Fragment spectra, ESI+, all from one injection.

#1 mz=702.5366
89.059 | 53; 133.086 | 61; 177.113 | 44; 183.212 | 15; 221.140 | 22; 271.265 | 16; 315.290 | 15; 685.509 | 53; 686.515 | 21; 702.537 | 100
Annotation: Ion formula C35H76NO12+; adduct and structure open. Likely class: Organooxygen compounds. Estimated probability 0.98. RT = 6.1 min.
Assigned peaks: 89.059: C4H9O2+; 133.086: C6H13O3+; 177.113: C8H17O4+; 221.140: C13H19NO2+•; 315.290: C19H39O3+; 685.509: C35H73O12+ (NH3 lost); 702.537: C35H76NO12+ (precursor)

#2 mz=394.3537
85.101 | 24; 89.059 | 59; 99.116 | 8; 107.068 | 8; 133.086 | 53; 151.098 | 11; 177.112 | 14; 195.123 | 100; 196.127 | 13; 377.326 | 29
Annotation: C21H48NO5+; most likely C21H44O5 as [M+NH4]+. No structure assigned. Estimated probability 0.94. RT = 6.2 min.
Assigned peaks: 85.101: C6H13+; 99.116: C7H15+; 195.123: C8H19O5+; 377.326: C21H45O5+ (NH3 lost)
Chance of each structure for C21H44O5 [M+NH4]+: 0.30 2-[2-[2-(2-tridecoxyethoxy)ethoxy]ethoxy]ethanol, CCCCCCCCCCCCCOCCOCCOCCOCCO; 0.05 2-[2-[2-[2-(11-methyldodecoxy)ethoxy]ethoxy]ethoxy]ethanol, CC(C)CCCCCCCCCCOCCOCCOCCOCCO; 0.65 not listed

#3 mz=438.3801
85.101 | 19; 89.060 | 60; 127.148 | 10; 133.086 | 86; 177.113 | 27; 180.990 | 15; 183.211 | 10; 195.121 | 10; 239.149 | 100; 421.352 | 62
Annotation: C23H52NO6+; most likely C23H48O6 as [M+NH4]+. No structure assigned. Estimated probability 0.97. RT = 6.2 min.
Assigned peaks: 85.101: C6H13+; 127.148: C9H19+; 183.211: C13H27+; 239.149: C10H23O6+; 421.352: C23H49O6+ (NH3 lost)
Chance of each structure for C23H48O6 [M+NH4]+: 0.30 2-[2-[2-[2-(2-tridecoxyethoxy)ethoxy]ethoxy]ethoxy]ethanol, CCCCCCCCCCCCCOCCOCCOCCOCCOCCO; 0.70 not listed

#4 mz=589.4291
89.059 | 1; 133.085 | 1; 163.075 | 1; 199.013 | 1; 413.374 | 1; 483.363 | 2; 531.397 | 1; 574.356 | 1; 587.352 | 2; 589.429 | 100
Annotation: Unknown. RT = 6.3 min

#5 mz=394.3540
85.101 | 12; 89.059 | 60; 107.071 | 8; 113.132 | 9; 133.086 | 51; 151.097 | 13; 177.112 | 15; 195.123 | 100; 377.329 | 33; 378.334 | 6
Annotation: C21H48NO5+; most likely C21H44O5 as [M+NH4]+. No structure assigned. Likely class: Organooxygen compounds. Estimated probability 0.90. RT = 6.3 min.
Assigned peaks: 85.101: C6H13+; 107.071: C4H11O3+; 113.132: C8H17+; 151.097: C6H15O4+; 195.123: C8H19O5+
Chance of each structure for C21H44O5 [M+NH4]+: 0.25 2-[2-[2-(2-tridecoxyethoxy)ethoxy]ethoxy]ethanol, CCCCCCCCCCCCCOCCOCCOCCOCCO; 0.03 2-[2-[2-[2-(11-methyldodecoxy)ethoxy]ethoxy]ethoxy]ethanol, CC(C)CCCCCCCCCCOCCOCCOCCOCCO; 0.72 not listed

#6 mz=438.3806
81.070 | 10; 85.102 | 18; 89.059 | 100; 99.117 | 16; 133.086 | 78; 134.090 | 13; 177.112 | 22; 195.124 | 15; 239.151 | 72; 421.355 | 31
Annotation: C23H52NO6+; most likely C23H48O6 as [M+NH4]+. No structure assigned. Likely class: Organooxygen compounds. Estimated probability 0.94. RT = 6.4 min.
Assigned peaks: 81.070: C6H9+; 85.102: C6H13+; 99.117: C7H15+
Chance of each structure for C23H48O6 [M+NH4]+: 0.30 2-[2-[2-[2-(2-tridecoxyethoxy)ethoxy]ethoxy]ethoxy]ethanol, CCCCCCCCCCCCCOCCOCCOCCOCCOCCO; 0.70 not listed

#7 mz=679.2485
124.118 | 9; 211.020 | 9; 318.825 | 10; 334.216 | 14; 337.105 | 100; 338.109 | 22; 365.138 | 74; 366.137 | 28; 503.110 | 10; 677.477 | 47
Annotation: No confident match or formula. RT = 6.8 min

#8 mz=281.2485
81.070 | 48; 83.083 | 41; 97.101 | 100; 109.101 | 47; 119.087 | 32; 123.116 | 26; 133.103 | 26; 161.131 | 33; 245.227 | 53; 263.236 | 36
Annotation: Ion formula C18H33O2+; adduct and structure open. Likely class: Fatty Acyls. Estimated probability 1.00. RT = 6.8 min.
Assigned peaks: 81.070: C6H9+; 97.101: C7H13+; 109.101: C8H13+; 123.116: C9H15+; 245.227: C18H29+ (2 H2O lost); 263.236: C18H31O+ (H2O lost)

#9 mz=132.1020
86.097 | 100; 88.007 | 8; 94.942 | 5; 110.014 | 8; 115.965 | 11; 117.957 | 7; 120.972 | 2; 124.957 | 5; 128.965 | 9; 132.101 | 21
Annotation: C6H14NO2+; most likely C6H13NO2 as [M+H]+. No structure assigned. Likely class: Carboxylic acids and derivatives. Estimated probability 0.99. RT = 7.1 min.
Assigned peaks: 86.097: C5H12N+ (CH2O2 lost); 132.101: C6H14NO2+ (precursor)
Chance of each structure for C6H13NO2 [M+H]+: 0.18 Isoleucine, CCC(C)C(N)C(=O)O; 0.05 Leucine, CC(C)CC(N)C(=O)O; 0.77 not listed

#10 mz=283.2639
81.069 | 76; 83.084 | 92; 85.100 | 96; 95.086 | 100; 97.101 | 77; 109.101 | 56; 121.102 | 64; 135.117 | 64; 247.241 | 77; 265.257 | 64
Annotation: Ion formula C18H35O2+; adduct and structure open. Estimated probability 1.00. RT = 7.3 min.
Assigned peaks: 81.069: C6H9+; 85.100: C6H13+; 95.086: C7H11+; 97.101: C7H13+; 109.101: C8H13+; 121.102: C9H13+; 135.117: C10H15+; 247.241: C18H31+ (2 H2O lost)

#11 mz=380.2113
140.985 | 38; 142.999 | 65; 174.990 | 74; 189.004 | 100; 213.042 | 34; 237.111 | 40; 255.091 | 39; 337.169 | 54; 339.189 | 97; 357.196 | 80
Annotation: Unassigned. RT = 7.3 min

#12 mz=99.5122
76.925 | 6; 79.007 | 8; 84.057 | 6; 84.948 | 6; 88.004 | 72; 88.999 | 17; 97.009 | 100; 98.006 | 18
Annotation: Unassigned. RT = 7.4 min

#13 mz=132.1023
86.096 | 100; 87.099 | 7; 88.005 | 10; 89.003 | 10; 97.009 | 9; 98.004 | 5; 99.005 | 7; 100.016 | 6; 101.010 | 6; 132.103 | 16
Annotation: C6H14NO2+; most likely C6H13NO2 as [M+H]+. No structure assigned. Likely class: Carboxylic acids and derivatives. Estimated probability 0.97. RT = 8.2 min.
Assigned peaks: 86.096: C5H12N+ (CH2O2 lost); 132.103: C6H14NO2+ (precursor)
Chance of each structure for C6H13NO2 [M+H]+: 0.13 Leucine, CC(C)CC(N)C(=O)O; 0.06 Isoleucine, CCC(C)C(N)C(=O)O; 0.04 Norleucine, CCCCC(N)C(=O)O; 0.77 not listed

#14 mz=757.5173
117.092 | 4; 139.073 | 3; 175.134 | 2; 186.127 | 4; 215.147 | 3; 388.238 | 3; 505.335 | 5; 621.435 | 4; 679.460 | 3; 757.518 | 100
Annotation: No confident match or formula. RT = 8.2 min

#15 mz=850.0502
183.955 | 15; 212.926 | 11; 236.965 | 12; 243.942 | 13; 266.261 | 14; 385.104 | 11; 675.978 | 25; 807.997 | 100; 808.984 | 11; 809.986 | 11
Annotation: Not annotated. RT = 8.4 min

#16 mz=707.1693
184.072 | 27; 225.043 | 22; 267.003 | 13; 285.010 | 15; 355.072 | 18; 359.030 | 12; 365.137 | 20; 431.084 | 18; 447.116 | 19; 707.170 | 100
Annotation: No confident match or formula. RT = 8.5 min

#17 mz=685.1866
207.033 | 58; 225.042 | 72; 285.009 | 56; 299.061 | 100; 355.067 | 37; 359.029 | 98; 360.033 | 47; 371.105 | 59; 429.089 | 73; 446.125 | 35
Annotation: Unassigned. RT = 8.5 min

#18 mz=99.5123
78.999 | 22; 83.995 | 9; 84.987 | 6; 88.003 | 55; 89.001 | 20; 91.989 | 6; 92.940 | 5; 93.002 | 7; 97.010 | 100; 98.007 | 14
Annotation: No confident match or formula. RT = 8.5 min

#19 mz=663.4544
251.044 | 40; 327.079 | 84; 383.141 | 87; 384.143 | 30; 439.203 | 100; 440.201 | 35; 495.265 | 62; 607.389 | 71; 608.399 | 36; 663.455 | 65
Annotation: Formula C42H63O4P, ion [M+H]+. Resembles Tris(2,4-di-tert-butylphenyl)phosphate (CC(C)(C)c1ccc(OP(=O)(Oc2ccc(C(C)(C)C)cc2C(C)(C)C)Oc2ccc(C(C)(C)C)cc2C(C)(C)C)c(C(C)(C)C)c1) but not peak for peak; possibly an isomer. Class: Organic phosphoric acids and derivatives. RT = 9.0 min.
Assigned peaks: 383.141: C22H24O4P+; 439.203: C26H32O4P+; 495.265: C30H40O4P+; 607.389: C38H56O4P+ (C4H8 lost); 608.399: C38H57O4P+•; 663.455: C42H64O4P+ (precursor)

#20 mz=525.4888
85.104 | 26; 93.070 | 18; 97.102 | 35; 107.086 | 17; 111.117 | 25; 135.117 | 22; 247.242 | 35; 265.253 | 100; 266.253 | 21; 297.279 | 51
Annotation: Ion formula C33H65O4+; adduct and structure open. Likely class: Fatty Acyls. Estimated probability 1.00. RT = 9.1 min.
Assigned peaks: 93.070: C7H9+; 97.102: C7H13+; 111.117: C8H15+; 135.117: C10H15+; 247.242: C18H31+; 265.253: C18H33O+; 297.279: C19H37O2+

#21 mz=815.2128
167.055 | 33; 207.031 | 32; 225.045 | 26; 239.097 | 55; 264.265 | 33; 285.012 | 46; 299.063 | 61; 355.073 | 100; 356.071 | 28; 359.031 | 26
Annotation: Unknown. RT = 9.4 min

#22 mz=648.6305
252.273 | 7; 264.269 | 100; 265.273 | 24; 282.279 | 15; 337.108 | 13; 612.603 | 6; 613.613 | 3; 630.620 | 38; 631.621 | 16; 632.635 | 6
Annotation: ceramide; Cer 18:1;O2/24:1; C42H81NO3; [M+H]+. RT = 9.6 min.
Assigned peaks: 264.269: C18H34N+; 282.279: C18H36NO+; 630.620: C42H80NO2+ (H2O lost)

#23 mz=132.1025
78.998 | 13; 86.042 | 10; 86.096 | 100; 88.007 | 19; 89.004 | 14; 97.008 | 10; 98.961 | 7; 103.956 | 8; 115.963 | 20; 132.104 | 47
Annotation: C6H14NO2+; most likely C6H13NO2 as [M+H]+. No structure assigned. Estimated probability 0.96. RT = 9.9 min.
Assigned peaks: 86.096: C5H12N+ (CH2O2 lost)
Chance of each structure for C6H13NO2 [M+H]+: 0.13 Leucine, CC(C)CC(N)C(=O)O; 0.06 Isoleucine, CCC(C)C(N)C(=O)O; 0.04 Norleucine, CCCCC(N)C(=O)O; 0.77 not listed

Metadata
Sample origin: Homo sapiens
Instrument: maXis
Study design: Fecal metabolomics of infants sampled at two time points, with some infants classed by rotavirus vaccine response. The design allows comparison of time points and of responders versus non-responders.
Clinical group: rotavirus vaccine non-responder
Material: stool
Recent antibiotic use: <1 month
Extract: ethanol extraction
Project: CMI - UVA Fecal Metabolomics 10.11.2018
Keywords: CMI, GNPS, Fecal, Metabolomics
